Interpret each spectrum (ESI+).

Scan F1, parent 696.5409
- peak_mz=245.227 | rel=5 | assignment=C18H29+
- peak_mz=250.253 | rel=12 | assignment=C17H32N+
- peak_mz=262.252 | rel=100 | assignment=C18H32N+
- peak_mz=263.257 | rel=22
- peak_mz=272.257 | rel=3
- peak_mz=280.263 | rel=12
- peak_mz=281.267 | rel=3
- peak_mz=304.264 | rel=7 | assignment=C20H34NO+
- peak_mz=504.476 | rel=4
- peak_mz=516.477 | rel=20 | assignment=C34H62NO2+
- peak_mz=517.485 | rel=7 | assignment=C31H65O5+
- peak_mz=518.493 | rel=14 | assignment=C34H64NO2+
- peak_mz=534.490 | rel=6 | assignment=C34H64NO3+
- peak_mz=557.454 | rel=6
- peak_mz=696.543 | rel=9 | assignment=C40H74NO8+ (precursor)
Annotation?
Likely formula C40H73NO8 ([M+H]+, ion C40H74NO8+). Likely class: Sphingolipids. Estimated probability 0.98. Retention 10.0 min.

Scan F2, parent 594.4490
- peak_mz=86.096 | rel=3
- peak_mz=93.071 | rel=6
- peak_mz=95.087 | rel=5 | assignment=C7H11+
- peak_mz=104.108 | rel=22 | assignment=C5H14NO+
- peak_mz=107.084 | rel=4
- peak_mz=109.101 | rel=4 | assignment=C8H13+
- peak_mz=121.101 | rel=12 | assignment=C9H13+
- peak_mz=125.000 | rel=3
- peak_mz=131.082 | rel=3
- peak_mz=133.101 | rel=6 | assignment=C10H13+
- peak_mz=135.117 | rel=10 | assignment=C10H15+
- peak_mz=173.133 | rel=3
- peak_mz=184.072 | rel=100
- peak_mz=185.077 | rel=6
- peak_mz=261.221 | rel=6 | assignment=C18H29O+
- peak_mz=411.383 | rel=4 | assignment=C26H51O3+
- peak_mz=576.442 | rel=6
- peak_mz=594.451 | rel=41 | assignment=C31H65NO7P+ (precursor)
Identity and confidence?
Fragments are those of a lysophosphatidylcholine. Mass fits LPC 23:0, C31H64NO7P, as [M+H]+. Branching and the place of the chain on the backbone are not determined. Retention 9.5 min.

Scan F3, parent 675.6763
- peak_mz=97.102 | rel=3
- peak_mz=128.107 | rel=3
- peak_mz=135.117 | rel=4
- peak_mz=149.132 | rel=3
- peak_mz=156.139 | rel=3
- peak_mz=303.305 | rel=13 | assignment=C22H39+
- peak_mz=321.315 | rel=23 | assignment=C22H41O+
- peak_mz=322.319 | rel=5
- peak_mz=338.342 | rel=100 | assignment=C22H44NO+
- peak_mz=339.345 | rel=26
Annotation?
Ion formula C44H87N2O2+; adduct and structure open. Likely class: Fatty Acyls. Estimated probability 0.99. Retention 9.8 min.

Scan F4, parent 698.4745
- peak_mz=95.087 | rel=3
- peak_mz=121.101 | rel=10 | assignment=C9H13+
- peak_mz=123.115 | rel=5
- peak_mz=135.117 | rel=5 | assignment=C10H15+
- peak_mz=149.133 | rel=6 | assignment=C11H17+
- peak_mz=184.073 | rel=61 | assignment=C5H15NO4P+
- peak_mz=185.077 | rel=3
- peak_mz=205.195 | rel=7 | assignment=C15H25+
- peak_mz=261.219 | rel=4
- peak_mz=262.253 | rel=6 | assignment=C18H32N+
- peak_mz=297.239 | rel=4
- peak_mz=304.262 | rel=6
- peak_mz=335.257 | rel=22 | assignment=C21H35O3+
- peak_mz=336.261 | rel=5
- peak_mz=389.270 | rel=4
- peak_mz=557.457 | rel=100 | assignment=C36H61O4+
- peak_mz=558.459 | rel=39
- peak_mz=559.466 | rel=8
What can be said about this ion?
Ion formula C38H69NO8P+; adduct and structure open. Likely class: Glycerophospholipids. Estimated probability 1.00. Retention 9.9 min.

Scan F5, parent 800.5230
- peak_mz=146.982 | rel=23 | assignment=C2H5NaO4P+
- peak_mz=184.073 | rel=100
- peak_mz=185.076 | rel=6
- peak_mz=595.471 | rel=9
- peak_mz=596.476 | rel=3
- peak_mz=617.454 | rel=22
- peak_mz=618.457 | rel=10
- peak_mz=619.467 | rel=3
- peak_mz=741.446 | rel=16 | assignment=C41H67NaO8P+
- peak_mz=742.448 | rel=9
- peak_mz=798.563 | rel=9
- peak_mz=800.521 | rel=26 | assignment=C44H76NNaO8P+ (precursor)
What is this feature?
Ion formula C44H76NNaO8P+; adduct and structure open. Likely class: Glycerophospholipids. Estimated probability 0.98. Retention 9.9 min.

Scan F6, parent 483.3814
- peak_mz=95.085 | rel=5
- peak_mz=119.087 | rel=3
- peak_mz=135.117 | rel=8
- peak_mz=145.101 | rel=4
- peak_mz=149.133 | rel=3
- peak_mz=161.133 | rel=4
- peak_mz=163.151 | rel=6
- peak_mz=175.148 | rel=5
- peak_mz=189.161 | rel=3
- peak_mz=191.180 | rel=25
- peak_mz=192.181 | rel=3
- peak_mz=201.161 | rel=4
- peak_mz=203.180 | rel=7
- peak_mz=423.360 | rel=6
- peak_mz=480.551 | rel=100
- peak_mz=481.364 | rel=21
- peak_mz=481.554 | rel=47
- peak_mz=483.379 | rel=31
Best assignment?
No confident match or formula. Retention 9.1 min.

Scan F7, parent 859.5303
- peak_mz=184.073 | rel=5
- peak_mz=262.052 | rel=4
- peak_mz=265.250 | rel=4
- peak_mz=283.018 | rel=100 | assignment=C6H13NaO9P+
- peak_mz=284.024 | rel=7
- peak_mz=577.518 | rel=18
- peak_mz=578.523 | rel=11
- peak_mz=579.528 | rel=3
- peak_mz=599.502 | rel=8
- peak_mz=600.504 | rel=3
- peak_mz=601.516 | rel=6 | assignment=C37H70NaO4+
- peak_mz=603.534 | rel=31
- peak_mz=604.537 | rel=6
- peak_mz=605.548 | rel=5 | assignment=C37H74NaO4+
- peak_mz=859.529 | rel=24 | assignment=C43H81NaO13P+ (precursor)
Which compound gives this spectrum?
Likely formula C43H81O13P ([M+Na]+, ion C43H81NaO13P+). Likely class: Glycerophospholipids. Estimated probability 0.96. Retention 9.1 min.

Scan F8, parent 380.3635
- peak_mz=83.049 | rel=4 | assignment=C5H7O+
- peak_mz=109.102 | rel=25 | assignment=C8H13+
- peak_mz=320.331 | rel=100 | assignment=C22H42N+
- peak_mz=321.331 | rel=25
- peak_mz=362.353 | rel=4
- peak_mz=380.362 | rel=55 | assignment=C23H46N3O+ (precursor)
What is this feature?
Formula C23H45N3O ([M+H]+), rings plus double bonds: 3. No structure assigned. Retention 9.2 min.

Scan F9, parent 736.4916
- peak_mz=121.101 | rel=5 | assignment=C9H13+
- peak_mz=135.117 | rel=4
- peak_mz=184.073 | rel=13 | assignment=C5H15NO4P+
- peak_mz=261.221 | rel=6
- peak_mz=304.263 | rel=17 | assignment=C20H34NO+
- peak_mz=305.266 | rel=4
- peak_mz=306.279 | rel=5 | assignment=C20H36NO+
- peak_mz=335.258 | rel=7 | assignment=C21H35O3+
- peak_mz=595.472 | rel=100 | assignment=C39H63O4+
- peak_mz=596.476 | rel=46
- peak_mz=597.480 | rel=10
Identity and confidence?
Ion formula C41H71NO8P+; adduct and structure open. Likely class: Glycerophospholipids. Estimated probability 1.00. Retention 9.7 min.

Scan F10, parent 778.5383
- peak_mz=184.073 | rel=100 | assignment=C5H15NO4P+
- peak_mz=185.076 | rel=10
- peak_mz=778.538 | rel=19 | assignment=C44H77NO8P+ (precursor)
Annotation?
phosphatidylcholine; PC 36:6; C44H76NO8P; [M+H]+. Retention 9.8 min.

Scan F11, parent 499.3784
- peak_mz=121.101 | rel=6 | assignment=C9H13+
- peak_mz=133.103 | rel=7
- peak_mz=135.116 | rel=10
- peak_mz=149.132 | rel=7 | assignment=C11H17+
- peak_mz=161.134 | rel=7 | assignment=C12H17+
- peak_mz=163.149 | rel=8 | assignment=C12H19+
- peak_mz=189.163 | rel=24 | assignment=C14H21+
- peak_mz=191.179 | rel=86 | assignment=C14H23+
- peak_mz=192.183 | rel=17
- peak_mz=203.179 | rel=100 | assignment=C15H23+
- peak_mz=204.183 | rel=16
- peak_mz=205.195 | rel=9 | assignment=C15H25+
- peak_mz=217.196 | rel=6 | assignment=C16H25+
- peak_mz=221.190 | rel=7 | assignment=C15H25O+
- peak_mz=249.185 | rel=36 | assignment=C16H25O2+
- peak_mz=250.189 | rel=6
- peak_mz=439.358 | rel=18 | assignment=C30H47O2+
- peak_mz=440.359 | rel=7
What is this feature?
Ion formula C32H51O4+; adduct and structure open. Likely class: Prenol lipids. Estimated probability 1.00. Retention 9.2 min.

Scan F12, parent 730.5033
- peak_mz=179.142 | rel=5
- peak_mz=184.073 | rel=100 | assignment=C5H15NO4P+
- peak_mz=185.076 | rel=7
- peak_mz=277.215 | rel=9 | assignment=C18H29O2+
- peak_mz=313.270 | rel=3
- peak_mz=573.487 | rel=14 | assignment=C37H65O4+
- peak_mz=574.492 | rel=5
- peak_mz=589.484 | rel=30 | assignment=C37H65O5+
- peak_mz=590.483 | rel=12 | assignment=C37H67O3P+•
Identity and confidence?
Ion formula C39H73NO9P+; adduct and structure open. Likely class: Glycerophospholipids. Estimated probability 0.91. Retention 9.6 min.

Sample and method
Source given for the study: food metagenome
Instrument: maXis
Material: baby lima beans
Extract: ethanol
Method: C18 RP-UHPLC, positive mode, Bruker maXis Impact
Food type: Lima_beans_dry_cooked_NS_as_to_fat_added_in_cooking
Setting: food
Study: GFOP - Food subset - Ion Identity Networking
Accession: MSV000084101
